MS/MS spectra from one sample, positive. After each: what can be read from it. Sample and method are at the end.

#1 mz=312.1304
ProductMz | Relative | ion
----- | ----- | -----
61.029 | 200 | 
69.034 | 380 | 
71.050 | 110 | 
73.029 | 110 | 
81.034 | 180 | 
85.029 | 890 | C4H5O2+
97.029 | 390 | 
98.976 | 260 | 
109.029 | 110 | 
127.039 | 260 | 
133.051 | 1040 | 
145.050 | 240 | 
150.078 | 10000 | C6H8N5+ (C6H10O5 lost)
312.130 | 3550 | C12H18N5O5+ precursor
-> Likely formula C12H17N5O5 ([M+H]+, ion C12H18N5O5+). CE 27.5.

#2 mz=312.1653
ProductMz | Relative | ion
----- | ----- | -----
61.029 | 1090 | C2H5O2+
69.034 | 1660 | C4H5O+
69.071 | 1429 | C5H9+
73.066 | 1650 | C4H9O+
85.029 | 10000 | C4H5O2+
87.081 | 1780 | C5H11O+
91.039 | 800 | C3H7O3+
97.029 | 2440 | C5H5O2+
109.029 | 850 | C6H5O2+
115.076 | 670 | C6H11O2+ (C6H15NO6 lost)
127.039 | 2300 | C6H7O3+ (C6H19NO5 lost)
133.086 | 1620 | C6H13O3+ (C6H13NO5 lost)
145.050 | 4871 | C6H9O4+ (C6H17NO4 lost)
163.060 | 1250 | C6H11O5+ (C6H15NO3 lost)
-> Likely formula C12H22O8 ([M+NH4]+, ion C12H26NO8+). CE 27.5.

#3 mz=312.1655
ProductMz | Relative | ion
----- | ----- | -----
57.034 | 530 | C3H5O+
61.029 | 1230 | C2H5O2+
69.034 | 1689 | C4H5O+
69.071 | 1170 | C5H9+
81.034 | 630 | C5H5O+
85.029 | 10000 | C4H5O2+
87.081 | 1899 | C5H11O+
91.040 | 850 | C3H7O3+
97.029 | 2440 | C5H5O2+
109.029 | 870 | C6H5O2+
127.039 | 2629 | C6H7O3+ (C6H19NO5 lost)
133.086 | 580 | C6H13O3+ (C6H13NO5 lost)
145.050 | 5439 | C6H9O4+ (C6H17NO4 lost)
163.060 | 1639 | C6H11O5+ (C6H15NO3 lost)
-> Likely formula C12H22O8 ([M+NH4]+, ion C12H26NO8+). CE 27.5.

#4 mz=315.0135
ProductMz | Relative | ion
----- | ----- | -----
145.028 | 220 | 
153.018 | 320 | 
173.023 | 370 | 
201.018 | 960 | 
229.013 | 610 | 
231.029 | 270 | C12H7O5+ (C3O3 lost)
241.013 | 330 | 
257.008 | 3311 | 
259.024 | 320 | C13H7O6+ (C2O2 lost)
269.008 | 700 | 
285.003 | 2529 | 
287.018 | 570 | 
297.003 | 370 | 
315.013 | 10000 | C15H7O8+ precursor
-> Level 3: related to the [M+H]+ ion of Ellagic acid, O=c1oc2c(O)c(O)cc3c(=O)oc4c(O)c(O)cc1c4c23, with +C (+12.0000 Da). Formula C15H6O8, [M+H]+. The formula is firmer than the structure. CE 27.5.

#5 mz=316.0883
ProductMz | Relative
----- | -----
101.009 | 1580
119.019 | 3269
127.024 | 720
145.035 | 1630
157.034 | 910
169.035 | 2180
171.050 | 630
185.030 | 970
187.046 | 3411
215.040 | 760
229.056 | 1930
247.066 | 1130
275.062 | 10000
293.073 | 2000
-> No annotation. CE 27.5.

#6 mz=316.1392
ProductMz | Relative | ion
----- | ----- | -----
81.071 | 120 | 
109.065 | 110 | 
154.086 | 10000 | C8H12NO2+ (C6H10O5 lost)
-> Likely formula C14H21NO7 ([M+H]+, ion C14H22NO7+). CE 27.5.

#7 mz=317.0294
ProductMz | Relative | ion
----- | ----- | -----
137.060 | 140 | 
145.028 | 270 | C9H5O2+ (C6H4O6 lost)
173.024 | 550 | 
190.026 | 260 | 
201.018 | 1230 | 
218.021 | 300 | 
229.013 | 550 | 
246.016 | 570 | 
257.008 | 3540 | 
274.011 | 180 | 
285.003 | 4810 | 
286.010 | 260 | 
302.006 | 2120 | 
317.029 | 10000 | C15H9O8+ precursor
-> Likely formula C15H8O8 ([M+H]+, ion C15H9O8+). CE 27.5.

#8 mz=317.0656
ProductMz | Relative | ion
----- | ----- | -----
81.071 | 410 | 
85.029 | 620 | C4H5O2+
153.018 | 1550 | C7H5O4+ (C9H8O3 lost)
217.050 | 280 | C12H9O4+ (C4H4O3 lost)
228.042 | 340 | C13H8O4+•
229.050 | 630 | C13H9O4+ (C3H4O3 lost)
245.044 | 340 | C13H9O5+ (C3H4O2 lost)
246.052 | 280 | C13H10O5+•
257.044 | 370 | C14H9O5+ (C2H4O2 lost)
273.039 | 330 | C14H9O6+ (C2H4O lost)
274.047 | 610 | C14H10O6+•
285.039 | 680 | C15H9O6+ (CH4O lost)
302.042 | 1940 | C15H10O7+•
317.065 | 10000 | C16H13O7+ precursor
-> Ion formula C16H13O7+; adduct and structure open. Class: Flavonoids. CE 27.5.

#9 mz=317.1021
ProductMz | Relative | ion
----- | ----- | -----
135.044 | 1020 | C8H7O2+ (C9H10O4 lost)
137.060 | 4290 | C8H9O2+ (C9H8O4 lost)
151.039 | 1610 | C8H7O3+ (C9H10O3 lost)
163.039 | 3330 | C9H7O3+ (C8H10O3 lost)
165.055 | 980 | C9H9O3+ (C8H8O3 lost)
171.044 | 1130 | C11H7O2+ (C6H10O4 lost)
189.091 | 1300 | C12H13O2+ (C5H4O4 lost)
193.050 | 1240 | C10H9O4+ (C7H8O2 lost)
239.070 | 780 | C15H11O3+ (C2H6O3 lost)
257.081 | 1170 | C15H13O4+ (C2H4O2 lost)
267.065 | 1429 | C16H11O4+ (CH6O2 lost)
287.091 | 1220 | C16H15O5+ (CH2O lost)
299.091 | 10000 | C17H15O5+ (H2O lost)
317.102 | 1400 | C17H17O6+ precursor
-> Likely formula C17H16O6 ([M+H]+, ion C17H17O6+). CE 27.5.

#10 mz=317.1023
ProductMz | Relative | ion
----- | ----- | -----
135.044 | 890 | C8H7O2+ (C9H10O4 lost)
137.060 | 3970 | C8H9O2+ (C9H8O4 lost)
147.044 | 880 | C9H7O2+ (C8H10O4 lost)
151.039 | 1689 | C8H7O3+ (C9H10O3 lost)
163.039 | 3259 | C9H7O3+ (C8H10O3 lost)
171.044 | 960 | C11H7O2+ (C6H10O4 lost)
189.091 | 1110 | C12H13O2+ (C5H4O4 lost)
193.050 | 1260 | C10H9O4+ (C7H8O2 lost)
239.070 | 1040 | C15H11O3+ (C2H6O3 lost)
257.081 | 1250 | C15H13O4+ (C2H4O2 lost)
267.065 | 1580 | C16H11O4+ (CH6O2 lost)
287.092 | 1130 | C16H15O5+ (CH2O lost)
299.092 | 10000 | C17H15O5+ (H2O lost)
317.102 | 1220 | C17H17O6+ precursor
-> Likely formula C17H16O6 ([M+H]+, ion C17H17O6+). CE 27.5.

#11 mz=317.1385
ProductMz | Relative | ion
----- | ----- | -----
81.071 | 2000 | C6H9+
91.055 | 2230 | C7H7+
119.049 | 1360 | C8H7O+ (C10H14O4 lost)
123.044 | 1450 | C7H7O2+ (C11H14O3 lost)
129.070 | 1660 | C10H9+ (C8H12O5 lost)
137.060 | 10000 | C8H9O2+ (C10H12O3 lost)
147.044 | 1820 | C9H7O2+ (C9H14O3 lost)
149.060 | 2430 | C9H9O2+ (C9H12O3 lost)
151.076 | 5972 | C9H11O2+ (C9H10O3 lost)
165.070 | 1270 | C13H9+ (C5H12O5 lost)
175.076 | 3789 | C11H11O2+ (C7H10O3 lost)
271.096 | 3059 | C16H15O4+ (C2H6O lost)
273.113 | 1570 | C16H17O4+ (C2H4O lost)
299.129 | 1949 | C18H19O4+ (H2O lost)
-> Likely formula C18H20O5 ([M+H]+, ion C18H21O5+). CE 27.5.

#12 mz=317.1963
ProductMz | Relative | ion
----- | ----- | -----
79.055 | 400 | C6H7+
81.071 | 10000 | C6H9+
85.029 | 2010 | C4H5O2+
93.071 | 300 | 
95.086 | 740 | C7H11+
97.029 | 330 | 
127.039 | 510 | C6H7O3+ (C10H22O3 lost)
137.133 | 4270 | C10H17+ (C6H12O6 lost)
145.050 | 730 | C6H9O4+ (C10H20O2 lost)
163.060 | 840 | C6H11O5+ (C10H18O lost)
263.165 | 340 | 
281.175 | 320 | 
299.092 | 330 | 
317.198 | 440 | C16H29O6+ precursor
-> Likely formula C16H28O6 ([M+H]+, ion C16H29O6+). CE 27.5.

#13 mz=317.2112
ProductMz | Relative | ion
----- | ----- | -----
67.055 | 4480 | C5H7+
81.071 | 2371 | C6H9+
93.070 | 2250 | C7H9+
95.050 | 2360 | C6H7O+
107.086 | 3889 | C8H11+
109.102 | 7461 | C8H13+
119.086 | 5591 | C9H11+ (C11H18O3 lost)
123.081 | 2380 | C8H11O+ (C12H18O2 lost)
137.096 | 6509 | C9H13O+ (C11H16O2 lost)
151.075 | 5601 | C9H11O2+ (C11H18O lost)
189.127 | 2240 | C13H17O+ (C7H12O2 lost)
207.138 | 2649 | C13H19O2+ (C7H10O lost)
256.264 | 4260 | 
317.211 | 10000 | C20H29O3+ precursor
-> The ion is best explained as C20H29O3+. CE 27.5.

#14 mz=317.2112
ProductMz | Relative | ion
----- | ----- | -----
67.055 | 5449 | C5H7+
81.071 | 3140 | C6H9+
93.071 | 2561 | C7H9+
95.050 | 2450 | C6H7O+
95.086 | 2440 | C7H11+
107.086 | 4121 | C8H11+
109.102 | 8262 | C8H13+
119.086 | 5742 | C9H11+ (C11H18O3 lost)
123.081 | 2070 | C8H11O+ (C12H18O2 lost)
137.096 | 6401 | C9H13O+ (C11H16O2 lost)
151.076 | 4910 | C9H11O2+ (C11H18O lost)
189.127 | 1930 | C13H17O+ (C7H12O2 lost)
207.138 | 2200 | C13H19O2+ (C7H10O lost)
317.211 | 10000 | C20H29O3+ precursor
-> Likely formula C20H28O3 ([M+H]+, ion C20H29O3+). CE 27.5.
Chance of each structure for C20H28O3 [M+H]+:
- hydroxyretinoate, CC(C=CC1=C(C)C(O)CCC1(C)C)=CC=CC(C)=CC(=O)O 18%
- CC(C=CC1=C(C)C(=O)C(O)CC1(C)C)=CC=CC(C)=CCO 7%
- CC(C=CC=C(C)C=CC(=O)C1(C)CC(O)CC1(C)C)=CC=O 5%
- CC(C=CC=C(C)C=CC12OC1(C)CC(O)CC2(C)C)=CC=O (in silico) 3%
- other 67%

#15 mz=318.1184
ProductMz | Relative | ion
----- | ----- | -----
61.029 | 380 | 
67.055 | 920 | C5H7+
69.034 | 1100 | C4H5O+
85.029 | 2350 | C4H5O2+
96.045 | 2250 | C5H6NO+
97.029 | 1030 | C5H5O2+
127.039 | 650 | C6H7O3+ (C7H13NO5 lost)
138.055 | 5029 | C7H8NO2+ (C6H12O6 lost)
139.039 | 380 | 
156.066 | 10000 | C7H10NO3+ (C6H10O5 lost)
156.101 | 390 | 
180.066 | 1200 | C9H10NO3+ (C4H10O5 lost)
198.077 | 460 | C9H12NO4+ (C4H8O4 lost)
318.119 | 2350 | C13H20NO8+ precursor
-> Ion formula C13H20NO8+; adduct and structure open. CE 27.5.

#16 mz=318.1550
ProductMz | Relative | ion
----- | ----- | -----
57.035 | 150 | 
69.034 | 350 | C4H5O+
85.029 | 690 | C4H5O2+
96.045 | 280 | 
96.081 | 190 | 
97.029 | 330 | C5H5O2+
97.053 | 170 | 
110.061 | 500 | 
110.097 | 320 | 
121.065 | 150 | 
126.092 | 750 | 
138.092 | 1970 | C8H12NO+ (C6H12O6 lost)
156.102 | 10000 | C8H14NO2+ (C6H10O5 lost)
318.155 | 310 | C14H24NO7+ precursor
-> Level 3: related to the [M+H]+ ion of a known compound, COc1ccc(NCC(O)C(O)C(OC2OC(CO)C(O)C(O)C2O)C(O)CO)cc1, with -C5H8O4 (-132.0423 Da). Formula C14H23NO7, [M+H]+. The link is tentative. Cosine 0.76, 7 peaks. CE 27.5.

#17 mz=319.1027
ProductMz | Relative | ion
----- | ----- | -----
55.055 | 1580 | C4H7+
69.034 | 3569 | C4H5O+
81.034 | 1750 | C5H5O+
83.050 | 10000 | C5H7O+
85.029 | 2871 | C4H5O2+
97.029 | 1250 | C5H5O2+
109.029 | 860 | C6H5O2+
111.045 | 4189 | C6H7O2+
127.039 | 1450 | C6H7O3+ (C7H12O6 lost)
139.039 | 4700 | C7H7O3+ (C6H12O6 lost)
156.102 | 790 | 
157.050 | 2549 | C7H9O4+ (C6H10O5 lost)
157.106 | 1220 | 
319.102 | 870 | C13H19O9+ precursor
-> Ion formula C13H19O9+; adduct and structure open. CE 27.5.

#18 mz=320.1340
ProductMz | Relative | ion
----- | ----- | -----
69.034 | 180 | 
69.071 | 270 | 
70.066 | 8052 | C4H8N+
85.029 | 420 | C4H5O2+
95.050 | 120 | 
97.029 | 200 | 
109.028 | 120 | 
112.076 | 7158 | C6H10NO+
116.071 | 2030 | C5H10NO2+
127.039 | 130 | 
140.071 | 980 | C7H10NO2+ (C6H12O6 lost)
158.081 | 10000 | C7H12NO3+ (C6H10O5 lost)
200.092 | 130 | 
303.013 | 120 | 
-> Ion formula C13H22NO8+; adduct and structure open. Class: Carboxylic acids and derivatives. CE 27.5.

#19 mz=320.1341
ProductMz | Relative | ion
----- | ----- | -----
69.034 | 1250 | C4H5O+
69.071 | 1720 | C5H9+
70.066 | 2140 | C4H8N+
81.034 | 950 | C5H5O+
85.029 | 4419 | C4H5O2+
97.029 | 1580 | C5H5O2+
98.976 | 1160 | 
109.029 | 8862 | C6H5O2+
112.076 | 1780 | C6H10NO+
127.039 | 1070 | C6H7O3+ (C7H15NO5 lost)
140.071 | 1090 | C7H10NO2+ (C6H12O6 lost)
141.055 | 10000 | C7H9O3+ (C6H13NO5 lost)
145.050 | 1410 | C6H9O4+ (C7H13NO4 lost)
158.081 | 3291 | C7H12NO3+ (C6H10O5 lost)
-> Ion formula C13H22NO8+; adduct and structure open. CE 27.5.

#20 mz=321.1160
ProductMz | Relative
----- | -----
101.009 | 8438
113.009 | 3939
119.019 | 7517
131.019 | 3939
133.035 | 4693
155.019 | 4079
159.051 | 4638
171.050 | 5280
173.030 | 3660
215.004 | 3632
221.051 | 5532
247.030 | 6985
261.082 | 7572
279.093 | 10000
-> No annotation. CE 27.5.

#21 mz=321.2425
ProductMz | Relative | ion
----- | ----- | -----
55.055 | 2661 | C4H7+
67.055 | 3831 | C5H7+
69.071 | 3611 | C5H9+
81.071 | 10000 | C6H9+
93.071 | 6079 | C7H9+
95.086 | 7129 | C7H11+
105.070 | 3721 | C8H9+
107.086 | 4260 | C8H11+
109.102 | 4919 | C8H13+
119.086 | 2810 | C9H11+
121.101 | 5649 | C9H13+
123.117 | 4519 | C9H15+ (C11H18O3 lost)
303.232 | 3940 | C20H31O2+ (H2O lost)
321.243 | 5601 | C20H33O3+ precursor
-> Ion formula C20H33O3+; adduct and structure open. CE 27.5.

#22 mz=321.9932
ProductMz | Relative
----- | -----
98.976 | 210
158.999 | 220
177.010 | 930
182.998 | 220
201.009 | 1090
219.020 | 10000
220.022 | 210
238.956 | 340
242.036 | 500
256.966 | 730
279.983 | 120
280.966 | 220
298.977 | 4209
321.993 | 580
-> Unassigned. CE 27.5.

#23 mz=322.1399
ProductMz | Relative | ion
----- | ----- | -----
142.065 | 850 | C10H8N+ (C5H12N2O5 lost)
144.081 | 400 | C10H10N+ (C5H10N2O5 lost)
160.076 | 550 | C10H10NO+ (C5H10N2O4 lost)
172.087 | 530 | C10H10N3+ (C5H10O5 lost)
190.098 | 2910 | C10H12N3O+ (C5H8O4 lost)
191.082 | 340 | C10H11N2O2+ (C5H9NO3 lost)
202.097 | 380 | C11H12N3O+ (C4H8O4 lost)
228.113 | 1170 | C13H14N3O+ (C2H6O4 lost)
232.108 | 360 | C12H14N3O2+ (C3H6O3 lost)
244.109 | 380 | C13H14N3O2+ (C2H6O3 lost)
256.108 | 2190 | C14H14N3O2+ (CH6O3 lost)
274.119 | 2310 | C14H16N3O3+ (CH4O2 lost)
304.129 | 1530 | C15H18N3O4+ (H2O lost)
322.140 | 10000 | C15H20N3O5+ precursor
-> Likely formula C15H19N3O5 ([M+H]+, ion C15H20N3O5+). CE 27.5.

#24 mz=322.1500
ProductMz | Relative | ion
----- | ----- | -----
79.055 | 2390 | C6H7+
81.071 | 3611 | C6H9+
91.055 | 1010 | C7H7+
95.013 | 1060 | C5H3O2+
97.065 | 1780 | C6H9O+
109.065 | 2271 | C7H9O+
147.080 | 940 | C10H11O+ (C3H13NO7 lost)
163.075 | 950 | C10H11O2+ (C3H13NO6 lost)
165.091 | 1560 | C10H13O2+ (C3H11NO6 lost)
193.086 | 2130 | C11H13O3+ (C2H11NO5 lost)
199.097 | 1200 | C10H15O4+ (C3H9NO4 lost)
211.097 | 1200 | C11H15O4+ (C2H9NO4 lost)
227.091 | 960 | C11H15O5+ (C2H9NO3 lost)
255.087 | 10000 | C12H15O6+ (CH9NO2 lost)
-> Likely formula C13H20O8 ([M+NH4]+, ion C13H24NO8+). CE 27.5.

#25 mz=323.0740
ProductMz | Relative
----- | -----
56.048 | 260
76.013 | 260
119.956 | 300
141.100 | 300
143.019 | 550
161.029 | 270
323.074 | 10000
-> Unassigned. CE 27.5.

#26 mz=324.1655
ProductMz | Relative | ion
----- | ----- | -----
57.034 | 410 | C3H5O+
67.055 | 430 | C5H7+
69.034 | 550 | C4H5O+
71.050 | 1140 | C4H7O+
81.071 | 2250 | C6H9+
85.029 | 1620 | C4H5O2+
85.065 | 4819 | C5H9O+
97.029 | 440 | C5H5O2+
97.065 | 490 | C6H9O+
109.065 | 1290 | C7H9O+
115.076 | 1400 | C6H11O2+
127.076 | 10000 | C7H11O2+ (C6H15NO6 lost)
145.086 | 1600 | 
162.055 | 500 | 
-> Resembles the [M+NH4]+ spectrum of 2-methylidene-4-[(2R,3R,4S,5S,6R)-3,4,5-trihydroxy-6-(hydroxymethyl)oxan-2-yl]oxybutanoic acid (C=C(CCOC1OC(CO)C(O)C(O)C1O)C(=O)O, m/z 296.1340); the precursor differs by +C2H4. Ion C13H26NO8+, neutral C13H22O8. The scaffold is a hypothesis. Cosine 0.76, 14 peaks. CE 27.5.

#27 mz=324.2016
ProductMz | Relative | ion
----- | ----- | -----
55.055 | 200 | 
67.055 | 930 | 
69.034 | 250 | 
69.071 | 790 | 
71.050 | 560 | 
81.070 | 190 | C6H9+
83.086 | 1310 | C6H11+
85.029 | 1130 | C4H5O2+
97.029 | 210 | C5H5O2+
109.029 | 230 | 
109.102 | 8359 | C8H13+
127.039 | 160 | C6H7O3+ (C8H23NO4 lost)
127.112 | 5781 | C8H15O+ (C6H15NO6 lost)
145.122 | 10000 | C8H17O2+ (C6H13NO5 lost)
-> Level 3: related to the [M+NH4]+ ion of 2-(hydroxymethyl)-6-(3-hydroxy-6-methylheptoxy)oxane-3,4,5-triol, CC(C)CCC(O)CCOC1OC(CO)C(O)C(O)C1O, with -H2 (-2.0157 Da). That gives C14H26O7 ([M+NH4]+). The scaffold is a hypothesis. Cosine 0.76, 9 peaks. CE 27.5.

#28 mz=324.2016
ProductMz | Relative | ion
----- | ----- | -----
55.055 | 200 | 
67.055 | 930 | 
69.034 | 250 | 
69.071 | 790 | 
71.050 | 560 | 
81.070 | 190 | C6H9+
83.086 | 1310 | C6H11+
85.029 | 1130 | C4H5O2+
97.029 | 210 | C5H5O2+
109.029 | 230 | 
109.102 | 8359 | C8H13+
127.039 | 160 | C6H7O3+ (C8H23NO4 lost)
127.112 | 5781 | C8H15O+ (C6H15NO6 lost)
145.122 | 10000 | C8H17O2+ (C6H13NO5 lost)
-> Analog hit: 2-(hydroxymethyl)-6-(3-hydroxy-6-methylheptoxy)oxane-3,4,5-triol | CC(C)CCC(O)CCOC1OC(CO)C(O)C(O)C1O | [M+NH4]+ | delta -2.0157 | -H2. Likely C14H26O7, observed as [M+NH4]+. The scaffold is a hypothesis. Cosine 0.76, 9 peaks. CE 27.5.

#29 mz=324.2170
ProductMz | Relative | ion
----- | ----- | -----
69.071 | 910 | C5H9+
81.071 | 650 | C6H9+
86.097 | 10000 | C5H12N+
91.055 | 890 | C7H7+
93.070 | 1210 | C7H9+
105.070 | 1379 | C8H9+
109.065 | 870 | C7H9O+
132.102 | 3149 | C6H14NO2+ (C12H16O2 lost)
133.101 | 1910 | C10H13+ (C8H17NO4 lost)
147.117 | 1210 | C11H15+ (C7H15NO4 lost)
151.112 | 4460 | C10H15O+ (C8H15NO3 lost)
278.212 | 2959 | C17H28NO2+ (CH2O2 lost)
306.206 | 750 | C18H28NO3+ (H2O lost)
324.217 | 2400 | C18H30NO4+ precursor
-> C18H29NO4, seen as [M+H]+. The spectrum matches JA-L-Ile, CCC=CCC1C(=O)CCC1CC(=O)NC(C(=O)O)C(C)CC (MSI level 2). Regioisomers cannot be ruled out by MS2. Class: Organic acids and derivatives / Carboxylic acids and derivatives. CE 27.5.

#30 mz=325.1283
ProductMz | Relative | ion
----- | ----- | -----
67.055 | 3770 | C5H7+
69.034 | 5098 | C4H5O+
69.071 | 4309 | C5H9+
81.071 | 6040 | C6H9+
85.029 | 5161 | C4H5O2+
137.060 | 10000 | C8H9O2+ (C8H12O5 lost)
151.075 | 3799 | C9H11O2+ (C7H10O5 lost)
163.040 | 4590 | C9H7O3+ (C7H14O4 lost)
163.076 | 6938 | C10H11O2+ (C6H10O5 lost)
175.076 | 5278 | C11H11O2+ (C5H10O5 lost)
177.055 | 3660 | C10H9O3+ (C6H12O4 lost)
181.086 | 5781 | C10H13O3+ (C6H8O4 lost)
191.070 | 4780 | C11H11O3+ (C5H10O4 lost)
229.087 | 3911 | C14H13O3+ (C2H8O4 lost)
-> Ion formula C16H21O7+; adduct and structure open. CE 27.5.

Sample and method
Species named by the depositors: Camellia sinensis
Mass spectrometer: Q Exactive
Study: Reference metabolome of Camellia sinensis, several tissues, redundant spectra removed
